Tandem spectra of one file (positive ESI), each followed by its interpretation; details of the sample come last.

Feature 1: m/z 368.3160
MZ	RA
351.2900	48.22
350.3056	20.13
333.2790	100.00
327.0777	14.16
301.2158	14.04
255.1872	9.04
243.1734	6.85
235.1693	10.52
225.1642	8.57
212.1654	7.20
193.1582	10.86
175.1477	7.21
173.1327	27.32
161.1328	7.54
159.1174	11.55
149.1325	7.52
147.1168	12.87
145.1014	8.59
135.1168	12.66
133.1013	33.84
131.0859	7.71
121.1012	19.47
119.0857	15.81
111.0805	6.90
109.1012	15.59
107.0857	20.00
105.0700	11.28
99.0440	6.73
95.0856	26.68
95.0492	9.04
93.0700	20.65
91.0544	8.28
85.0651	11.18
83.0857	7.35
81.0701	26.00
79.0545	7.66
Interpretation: The ion is C22H42NO3+. tR 10.1 min.
Peak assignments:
  79.0545 C6H7+
  81.0701 C6H9+
  83.0857 C6H11+
  85.0651 C5H9O+
  91.0544 C7H7+
  93.0700 C7H9+
  95.0492 C6H7O+
  95.0856 C7H11+
  99.0440 C5H7O2+
  105.0700 C8H9+
  107.0857 C8H11+
  109.1012 C8H13+
  111.0805 C7H11O+
  119.0857 C9H11+
  121.1012 C9H13+
  131.0859 C10H11+
  133.1013 C10H13+
  135.1168 C10H15+
  145.1014 C11H13+
  147.1168 C11H15+
  149.1325 C11H17+
  159.1174 C12H15+
  161.1328 C12H17+
  173.1327 C13H17+
  175.1477 C13H19+
  193.1582 C13H21O+
  212.1654 C12H22NO2+
  333.2790 C22H37O2+ loss of H2O + NH3
  350.3056 C22H40NO2+ loss of H2O
  351.2900 C22H39O3+ loss of NH3

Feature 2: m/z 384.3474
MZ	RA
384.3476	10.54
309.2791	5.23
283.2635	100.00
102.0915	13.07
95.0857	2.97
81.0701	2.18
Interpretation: Ion formula probably C23H46NO3+. tR 10.1 min.
Peak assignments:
  102.0915 C5H12NO+
  283.2635 C18H35O2+
  309.2791 C20H37O2+ loss of C3H9NO
  384.3476 C23H46NO3+ (precursor)
Chance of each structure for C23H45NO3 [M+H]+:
  2-[2-hydroxyethyl(methyl)amino]ethyl (Z)-octadec-9-enoate, CCCCCCCCC=CCCCCCCCC(=O)OCCN(C)CCO: 0.10
  Serinolamide A, CCCCCCCCCCCCCC=CCCC(=O)N(C)C(CO)COC: 0.03
  something else: 0.87

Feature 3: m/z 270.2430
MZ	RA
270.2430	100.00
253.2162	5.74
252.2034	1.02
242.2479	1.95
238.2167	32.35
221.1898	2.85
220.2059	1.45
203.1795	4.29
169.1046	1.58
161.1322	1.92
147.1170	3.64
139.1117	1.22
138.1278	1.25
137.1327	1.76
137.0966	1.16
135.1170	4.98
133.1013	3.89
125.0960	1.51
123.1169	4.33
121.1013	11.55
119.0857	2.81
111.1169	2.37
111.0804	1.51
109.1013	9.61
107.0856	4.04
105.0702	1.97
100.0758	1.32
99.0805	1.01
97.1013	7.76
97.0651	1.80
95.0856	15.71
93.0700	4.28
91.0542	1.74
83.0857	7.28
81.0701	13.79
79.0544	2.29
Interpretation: The ion is C16H32NO2+. tR 10.0 min.
Peak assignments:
  79.0544 C6H7+
  81.0701 C6H9+
  83.0857 C6H11+
  91.0542 C7H7+
  93.0700 C7H9+
  95.0856 C7H11+
  97.0651 C6H9O+
  97.1013 C7H13+
  100.0758 C5H10NO+
  105.0702 C8H9+
  107.0856 C8H11+
  109.1013 C8H13+
  111.0804 C7H11O+
  111.1169 C8H15+
  119.0857 C9H11+
  121.1013 C9H13+
  123.1169 C9H15+
  125.0960 C8H13O+
  133.1013 C10H13+
  135.1170 C10H15+
  137.1327 C10H17+
  147.1170 C11H15+
  203.1795 C15H23+ loss of CH9NO2
  220.2059 C15H26N+ loss of CH6O2
  221.1898 C15H25O+ loss of CH7NO
  238.2167 C15H28NO+ loss of CH4O
  242.2479 C15H32NO+ loss of CO
  253.2162 C16H29O2+ loss of NH3
  270.2430 C16H32NO2+ (precursor)

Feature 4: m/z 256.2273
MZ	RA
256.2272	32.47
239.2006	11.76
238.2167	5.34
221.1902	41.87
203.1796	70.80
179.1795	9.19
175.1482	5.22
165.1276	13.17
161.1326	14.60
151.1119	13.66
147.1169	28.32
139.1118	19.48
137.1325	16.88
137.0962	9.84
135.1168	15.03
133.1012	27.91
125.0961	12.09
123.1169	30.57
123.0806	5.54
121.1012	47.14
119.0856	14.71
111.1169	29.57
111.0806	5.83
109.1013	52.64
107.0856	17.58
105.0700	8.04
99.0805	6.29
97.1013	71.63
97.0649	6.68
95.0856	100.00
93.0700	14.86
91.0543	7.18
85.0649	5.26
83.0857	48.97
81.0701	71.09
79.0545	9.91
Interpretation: The ion is C15H30NO2+. tR 10.0 min.
Peak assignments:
  79.0545 C6H7+
  81.0701 C6H9+
  83.0857 C6H11+
  85.0649 C5H9O+
  91.0543 C7H7+
  93.0700 C7H9+
  95.0856 C7H11+
  97.0649 C6H9O+
  97.1013 C7H13+
  99.0805 C6H11O+
  105.0700 C8H9+
  107.0856 C8H11+
  109.1013 C8H13+
  111.0806 C7H11O+
  111.1169 C8H15+
  119.0856 C9H11+
  121.1012 C9H13+
  123.0806 C8H11O+
  123.1169 C9H15+
  125.0961 C8H13O+
  133.1012 C10H13+
  135.1168 C10H15+
  137.0962 C9H13O+
  137.1325 C10H17+
  139.1118 C9H15O+
  161.1326 C12H17+ loss of C3H13NO2
  175.1482 C13H19+ loss of C2H11NO2
  179.1795 C13H23+ loss of C2H7NO2
  203.1796 C15H23+ loss of 2 H2O + NH3
  221.1902 C15H25O+ loss of H2O + NH3
  238.2167 C15H28NO+ loss of H2O
  239.2006 C15H27O2+ loss of NH3
  256.2272 C15H30NO2+ (precursor)

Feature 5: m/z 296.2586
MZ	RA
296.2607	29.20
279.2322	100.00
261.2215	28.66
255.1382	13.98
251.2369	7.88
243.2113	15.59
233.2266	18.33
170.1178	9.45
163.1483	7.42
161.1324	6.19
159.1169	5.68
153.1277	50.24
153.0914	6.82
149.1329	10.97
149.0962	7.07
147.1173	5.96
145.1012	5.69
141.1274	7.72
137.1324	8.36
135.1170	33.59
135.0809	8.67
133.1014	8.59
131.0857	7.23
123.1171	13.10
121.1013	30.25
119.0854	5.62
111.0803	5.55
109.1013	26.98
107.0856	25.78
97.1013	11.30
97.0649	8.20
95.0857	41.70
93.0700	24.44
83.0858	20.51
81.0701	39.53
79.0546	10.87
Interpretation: The ion is C18H34NO2+. tR 10.2 min.
Peak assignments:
  79.0546 C6H7+
  81.0701 C6H9+
  83.0858 C6H11+
  93.0700 C7H9+
  95.0857 C7H11+
  97.0649 C6H9O+
  97.1013 C7H13+
  107.0856 C8H11+
  109.1013 C8H13+
  111.0803 C7H11O+
  119.0854 C9H11+
  121.1013 C9H13+
  123.1171 C9H15+
  131.0857 C10H11+
  133.1014 C10H13+
  135.0809 C9H11O+
  135.1170 C10H15+
  137.1324 C10H17+
  141.1274 C9H17O+
  145.1012 C11H13+
  147.1173 C11H15+
  149.0962 C10H13O+
  149.1329 C11H17+
  153.0914 C9H13O2+
  153.1277 C10H17O+
  159.1169 C12H15+
  161.1324 C12H17+
  163.1483 C12H19+
  170.1178 C9H16NO2+
  233.2266 C17H29+ loss of CH5NO2
  243.2113 C18H27+ loss of 2 H2O + NH3
  251.2369 C17H31O+ loss of CH3NO
  261.2215 C18H29O+ loss of H2O + NH3
  279.2322 C18H31O2+ loss of NH3
  296.2607 C18H34NO2+ (precursor)

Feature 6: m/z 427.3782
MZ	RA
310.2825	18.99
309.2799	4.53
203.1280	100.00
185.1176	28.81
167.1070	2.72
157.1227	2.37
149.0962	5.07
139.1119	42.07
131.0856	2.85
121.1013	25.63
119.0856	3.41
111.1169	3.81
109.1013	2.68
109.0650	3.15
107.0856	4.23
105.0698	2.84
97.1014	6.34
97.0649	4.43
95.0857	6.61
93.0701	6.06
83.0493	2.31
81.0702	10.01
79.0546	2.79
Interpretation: C26H51O4+; most likely C26H50O4 as [M+H]+. No structure assigned. Class: Fatty Acyls. tR 10.2 min.
Peak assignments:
  81.0702 C6H9+
  93.0701 C7H9+
  95.0857 C7H11+
  97.0649 C6H9O+
  97.1014 C7H13+
  107.0856 C8H11+
  121.1013 C9H13+
  139.1119 C9H15O+
  149.0962 C10H13O+
  185.1176 C10H17O3+
  203.1280 C10H19O4+
  309.2799 C20H37O2+
Chance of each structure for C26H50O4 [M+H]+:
  bis (2ethylhexyl) sebacate, CCCCC(CC)COC(=O)CCCCCCCCC(=O)OCC(CC)CCCC: 0.23
  Dioctyl sebacate, CCCCCCCCOC(=O)CCCCCCCCC(=O)OCCCCCCCC: 0.09
  10-O-(2-ethylhexyl) 1-O-octyl decanedioate, CCCCCCCCOC(=O)CCCCCCCCC(=O)OCC(CC)CCCC: 0.05
  bis(6-methylheptyl) decanedioate, CC(C)CCCCCOC(=O)CCCCCCCCC(=O)OCCCCCC(C)C: 0.04
  something else: 0.59

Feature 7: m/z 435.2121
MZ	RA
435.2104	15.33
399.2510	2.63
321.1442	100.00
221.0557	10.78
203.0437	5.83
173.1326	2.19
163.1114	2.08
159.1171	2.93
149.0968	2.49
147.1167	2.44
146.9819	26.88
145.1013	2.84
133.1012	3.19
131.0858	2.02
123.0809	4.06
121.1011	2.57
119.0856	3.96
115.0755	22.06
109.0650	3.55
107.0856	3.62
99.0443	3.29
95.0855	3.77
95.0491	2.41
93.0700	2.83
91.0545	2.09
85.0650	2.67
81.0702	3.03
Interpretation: C18H37NaO8P+; most likely C18H37O8P as [M+Na]+. No structure assigned. tR 10.1 min.
Peak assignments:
  115.0755 C6H11O2+
  123.0809 C8H11O+
  146.9819 C2H5NaO4P+
  203.0437 C6H13NaO4P+
  221.0557 C6H15NaO5P+
  321.1442 C12H27NaO6P+
  435.2104 C18H37NaO8P+ (precursor)
Chance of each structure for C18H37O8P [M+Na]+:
  bis(2-butoxyethyl) 2-(4-oxobutoxy)ethyl phosphate, CCCCOCCOP(=O)(OCCOCCCC)OCCOCCCC=O: 0.11
  CCCCOCCOP(=O)(OCCOCCCC)OCCOC(=O)CCC (in silico): 0.08
  CCCCOCCOP(=O)(OCCOCCCC)OCCOC(=O)C(C)C (in silico): 0.03
  something else: 0.78

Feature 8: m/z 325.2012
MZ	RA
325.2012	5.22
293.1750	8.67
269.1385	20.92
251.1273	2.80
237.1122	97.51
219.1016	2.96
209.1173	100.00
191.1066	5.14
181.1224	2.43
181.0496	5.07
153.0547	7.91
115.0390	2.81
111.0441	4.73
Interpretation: Ion formula probably C18H29O5+. tR 10.0 min.
Peak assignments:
  111.0441 C6H7O2+
  153.0547 C8H9O3+
  181.0496 C9H9O4+
  191.1066 C12H15O2+
  209.1173 C12H17O3+
  237.1122 C13H17O4+ loss of C5H12O
  269.1385 C14H21O5+ loss of C4H8
  293.1750 C17H25O4+ loss of CH4O
  325.2012 C18H29O5+ (precursor)

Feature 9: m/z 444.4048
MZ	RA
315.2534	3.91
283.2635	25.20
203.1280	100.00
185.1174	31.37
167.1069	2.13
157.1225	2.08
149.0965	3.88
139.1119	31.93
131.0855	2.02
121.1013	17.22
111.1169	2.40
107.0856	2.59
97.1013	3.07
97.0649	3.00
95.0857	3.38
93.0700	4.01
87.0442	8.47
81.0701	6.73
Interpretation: C26H54NO4+; most likely C26H50O4 as [M+NH4]+. No structure assigned. tR 10.1 min.
Peak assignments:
  81.0701 C6H9+
  87.0442 C4H7O2+
  93.0700 C7H9+
  121.1013 C9H13+
  139.1119 C9H15O+
  185.1174 C10H17O3+
  203.1280 C10H19O4+
  283.2635 C18H35O2+
Chance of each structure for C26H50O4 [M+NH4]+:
  bis (2ethylhexyl) sebacate, CCCCC(CC)COC(=O)CCCCCCCCC(=O)OCC(CC)CCCC: 0.22
  Dioctyl sebacate, CCCCCCCCOC(=O)CCCCCCCCC(=O)OCCCCCCCC: 0.08
  something else: 0.70

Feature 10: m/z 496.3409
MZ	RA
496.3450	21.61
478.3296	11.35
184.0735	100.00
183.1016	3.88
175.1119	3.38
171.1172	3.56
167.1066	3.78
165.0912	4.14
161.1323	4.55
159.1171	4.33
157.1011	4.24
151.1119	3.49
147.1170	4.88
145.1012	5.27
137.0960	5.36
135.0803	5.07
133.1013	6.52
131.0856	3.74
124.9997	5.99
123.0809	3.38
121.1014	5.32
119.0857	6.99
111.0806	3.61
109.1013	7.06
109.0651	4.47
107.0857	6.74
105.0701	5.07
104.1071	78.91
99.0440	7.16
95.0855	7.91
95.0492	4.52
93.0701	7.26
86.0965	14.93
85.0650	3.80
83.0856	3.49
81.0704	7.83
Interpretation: [M+H]+ of LPC 16:0, C24H50NO7P (rule-based lipid annotation). tR 10.0 min.
Peak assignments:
  81.0704 C6H9+
  86.0965 C5H12N+
  93.0701 C7H9+
  95.0492 C6H7O+
  95.0855 C7H11+
  99.0440 C5H7O2+
  104.1071 C5H14NO+
  105.0701 C8H9+
  107.0857 C8H11+
  109.0651 C7H9O+
  109.1013 C8H13+
  119.0857 C9H11+
  121.1014 C9H13+
  124.9997 C2H6O4P+
  133.1013 C10H13+
  135.0803 C9H11O+
  137.0960 C9H13O+
  145.1012 C11H13+
  147.1170 C11H15+
  157.1011 C12H13+
  159.1171 C12H15+
  161.1323 C12H17+
  165.0912 C10H13O2+
  184.0735 C5H15NO4P+
  478.3296 C24H49NO6P+ loss of H2O
  496.3450 C24H51NO7P+ (precursor)

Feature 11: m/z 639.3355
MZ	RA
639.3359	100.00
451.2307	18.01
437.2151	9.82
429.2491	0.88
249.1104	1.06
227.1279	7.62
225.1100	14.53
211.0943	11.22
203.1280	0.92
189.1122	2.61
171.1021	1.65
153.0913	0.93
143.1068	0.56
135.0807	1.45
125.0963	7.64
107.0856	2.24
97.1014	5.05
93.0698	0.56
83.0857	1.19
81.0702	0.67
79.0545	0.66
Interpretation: C31H52NaO12+; most likely C31H52O12 as [M+Na]+. No structure assigned. Class: Glycerolipids. tR 9.9 min.
Peak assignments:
  83.0857 C6H11+
  97.1014 C7H13+
  107.0856 C8H11+
  125.0963 C8H13O+
  135.0807 C9H11O+
  153.0913 C9H13O2+
  171.1021 C9H15O3+
  189.1122 C9H17O4+
  203.1280 C10H19O4+
  211.0943 C9H16NaO4+
  225.1100 C10H18NaO4+
  227.1279 C12H19O4+
  249.1104 C12H18NaO4+
  429.2491 C22H37O8+
  437.2151 C21H34NaO8+
  451.2307 C22H36NaO8+
  639.3359 C31H52NaO12+ (precursor)

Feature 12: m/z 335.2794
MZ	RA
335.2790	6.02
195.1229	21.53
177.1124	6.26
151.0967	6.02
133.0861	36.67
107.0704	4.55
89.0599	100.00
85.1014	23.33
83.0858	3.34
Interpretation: C18H39O5+; most likely C18H38O5 as [M+H]+. No structure assigned. tR 10.2 min.
Peak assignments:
  85.1014 C6H13+
  107.0704 C4H11O3+
  151.0967 C6H15O4+
  195.1229 C8H19O5+
  335.2790 C18H39O5+ (precursor)
Chance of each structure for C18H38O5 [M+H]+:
  2-[2-[2-(2-decoxyethoxy)ethoxy]ethoxy]ethanol, CCCCCCCCCCOCCOCCOCCOCCO: 0.30
  2-[2-[2-[2-(3-methylnonoxy)ethoxy]ethoxy]ethoxy]ethanol, CCCCCCC(C)CCOCCOCCOCCOCCO: 0.07
  2-[2-[2-[2-(8-methylnonoxy)ethoxy]ethoxy]ethoxy]ethanol, CC(C)CCCCCCCOCCOCCOCCOCCO: 0.06
  2-[2-[2-[2-(7-methylnonoxy)ethoxy]ethoxy]ethoxy]ethanol, CCC(C)CCCCCCOCCOCCOCCOCCO: 0.03
  something else: 0.54

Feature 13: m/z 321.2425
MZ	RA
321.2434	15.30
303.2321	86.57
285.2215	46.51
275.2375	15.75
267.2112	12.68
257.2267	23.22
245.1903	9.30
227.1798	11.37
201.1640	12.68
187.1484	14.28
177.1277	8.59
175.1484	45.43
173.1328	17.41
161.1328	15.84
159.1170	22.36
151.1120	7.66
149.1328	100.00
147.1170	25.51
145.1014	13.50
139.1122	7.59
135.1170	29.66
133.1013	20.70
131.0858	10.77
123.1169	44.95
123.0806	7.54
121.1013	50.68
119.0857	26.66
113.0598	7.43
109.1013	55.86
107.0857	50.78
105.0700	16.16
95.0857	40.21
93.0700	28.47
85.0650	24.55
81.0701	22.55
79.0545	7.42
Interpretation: The ion is C20H33O3+. tR 10.1 min.
Peak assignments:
  79.0545 C6H7+
  81.0701 C6H9+
  85.0650 C5H9O+
  93.0700 C7H9+
  95.0857 C7H11+
  105.0700 C8H9+
  107.0857 C8H11+
  109.1013 C8H13+
  113.0598 C6H9O2+
  119.0857 C9H11+
  121.1013 C9H13+
  123.0806 C8H11O+
  123.1169 C9H15+
  131.0858 C10H11+
  133.1013 C10H13+
  135.1170 C10H15+
  139.1122 C9H15O+
  145.1014 C11H13+
  147.1170 C11H15+
  149.1328 C11H17+
  151.1120 C10H15O+
  159.1170 C12H15+
  161.1328 C12H17+
  173.1328 C13H17+
  175.1484 C13H19+
  177.1277 C12H17O+
  187.1484 C14H19+
  201.1640 C15H21+
  227.1798 C17H23+ loss of C3H10O3
  245.1903 C17H25O+ loss of C3H8O2
  257.2267 C19H29+ loss of CH2O2 + H2O
  267.2112 C20H27+ loss of 3 H2O
  275.2375 C19H31O+ loss of CH2O2
  285.2215 C20H29O+ loss of 2 H2O
  303.2321 C20H31O2+ loss of H2O
  321.2434 C20H33O3+ (precursor)

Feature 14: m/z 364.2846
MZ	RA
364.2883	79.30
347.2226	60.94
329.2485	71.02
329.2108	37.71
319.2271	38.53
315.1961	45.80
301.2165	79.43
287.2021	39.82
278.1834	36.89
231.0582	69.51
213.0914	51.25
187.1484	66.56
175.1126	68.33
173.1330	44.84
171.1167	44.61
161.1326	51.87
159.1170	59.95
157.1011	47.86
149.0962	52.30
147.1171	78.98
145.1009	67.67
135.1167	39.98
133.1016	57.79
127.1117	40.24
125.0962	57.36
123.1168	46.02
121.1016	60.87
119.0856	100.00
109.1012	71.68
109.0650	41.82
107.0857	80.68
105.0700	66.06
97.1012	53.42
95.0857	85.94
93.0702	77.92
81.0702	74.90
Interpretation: C22H38NO3+; most likely C22H34O3 as [M+NH4]+. No structure assigned. tR 10.1 min.
Peak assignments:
  81.0702 C6H9+
  93.0702 C7H9+
  95.0857 C7H11+
  97.1012 C7H13+
  105.0700 C8H9+
  107.0857 C8H11+
  109.0650 C7H9O+
  109.1012 C8H13+
  119.0856 C9H11+
  121.1016 C9H13+
  123.1168 C9H15+
  125.0962 C8H13O+
  127.1117 C8H15O+
  133.1016 C10H13+
  135.1167 C10H15+
  145.1009 C11H13+
  147.1171 C11H15+
  149.0962 C10H13O+
  157.1011 C12H13+
  159.1170 C12H15+
  161.1326 C12H17+
  171.1167 C13H15+
  173.1330 C13H17+
  175.1126 C12H15O+
  187.1484 C14H19+
  301.2165 C20H29O2+ loss of C2H9NO
  319.2271 C20H31O3+ loss of C2H7N
  329.2485 C22H33O2+ loss of H2O + NH3
  364.2883 C22H38NO3+ (precursor)

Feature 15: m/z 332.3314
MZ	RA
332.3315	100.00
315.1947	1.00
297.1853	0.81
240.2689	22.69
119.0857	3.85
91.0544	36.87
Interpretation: The ion is C23H42N+. Class: Benzene and substituted derivatives. tR 10.2 min.
Peak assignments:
  91.0544 C7H7+
  119.0857 C9H11+
  240.2689 C16H34N+ loss of C7H8
  332.3315 C23H42N+ (precursor)

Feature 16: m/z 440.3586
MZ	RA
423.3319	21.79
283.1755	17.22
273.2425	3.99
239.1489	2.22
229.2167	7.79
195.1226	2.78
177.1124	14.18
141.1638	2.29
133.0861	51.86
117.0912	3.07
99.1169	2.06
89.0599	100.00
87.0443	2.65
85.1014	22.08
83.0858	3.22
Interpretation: C22H50NO7+; most likely C22H46O7 as [M+NH4]+. No structure assigned. tR 10.2 min.
Peak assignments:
  85.1014 C6H13+
  89.0599 C4H9O2+
  133.0861 C6H13O3+
  177.1124 C8H17O4+
  229.2167 C14H29O2+
  283.1755 C12H27O7+
  423.3319 C22H47O7+ loss of NH3
Chance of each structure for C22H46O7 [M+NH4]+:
  CCCCCCCCCCOCCOCCOCCOCCOCCOCCO: 0.45
  CC(C)CCCCCCCOCCOCCOCCOCCOCCOCCO: 0.06
  something else: 0.49

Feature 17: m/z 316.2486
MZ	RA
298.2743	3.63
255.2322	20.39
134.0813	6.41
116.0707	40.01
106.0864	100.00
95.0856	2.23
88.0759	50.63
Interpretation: The ion is C17H34NO4+. tR 10.2 min.
Peak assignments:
  88.0759 C4H10NO+
  106.0864 C4H12NO2+
  116.0707 C5H10NO2+
  134.0813 C5H12NO3+
  255.2322 C16H31O2+ loss of CH3NO2

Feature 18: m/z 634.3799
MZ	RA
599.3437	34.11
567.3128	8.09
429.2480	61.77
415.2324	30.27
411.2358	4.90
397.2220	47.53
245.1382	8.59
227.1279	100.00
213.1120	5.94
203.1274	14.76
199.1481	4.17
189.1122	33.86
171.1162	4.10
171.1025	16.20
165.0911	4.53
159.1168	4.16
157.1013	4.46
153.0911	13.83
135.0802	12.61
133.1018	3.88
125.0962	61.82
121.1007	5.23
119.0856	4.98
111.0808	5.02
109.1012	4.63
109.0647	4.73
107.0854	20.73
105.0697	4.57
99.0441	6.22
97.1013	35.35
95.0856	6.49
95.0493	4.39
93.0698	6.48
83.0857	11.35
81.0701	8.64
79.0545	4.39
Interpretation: C31H56NO12+; most likely C31H52O12 as [M+NH4]+. No structure assigned. tR 10.0 min.
Peak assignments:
  79.0545 C6H7+
  81.0701 C6H9+
  83.0857 C6H11+
  93.0698 C7H9+
  95.0493 C6H7O+
  95.0856 C7H11+
  97.1013 C7H13+
  99.0441 C5H7O2+
  105.0697 C8H9+
  107.0854 C8H11+
  109.0647 C7H9O+
  109.1012 C8H13+
  111.0808 C7H11O+
  119.0856 C9H11+
  121.1007 C9H13+
  125.0962 C8H13O+
  135.0802 C9H11O+
  153.0911 C9H13O2+
  157.1013 C12H13+
  159.1168 C12H15+
  165.0911 C10H13O2+
  171.1025 C9H15O3+
  171.1162 C13H15+
  189.1122 C9H17O4+
  199.1481 C15H19+
  203.1274 C10H19O4+
  213.1120 C11H17O4+
  227.1279 C12H19O4+
  245.1382 C12H21O5+
  397.2220 C21H33O7+
  415.2324 C21H35O8+
  429.2480 C22H37O8+
  599.3437 C31H51O11+ loss of H2O + NH3

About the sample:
Source given for the study: Ocean Environmental Samples
Instrument: Q Exactive
Study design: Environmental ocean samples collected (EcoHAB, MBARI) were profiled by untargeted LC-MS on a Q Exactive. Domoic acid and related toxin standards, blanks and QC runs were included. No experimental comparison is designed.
Sample metadata: method: Q Exactive
Dataset: 220420 EcoHABMBARI0421 EnvMetabOrbi
Keywords: Ocean
Repository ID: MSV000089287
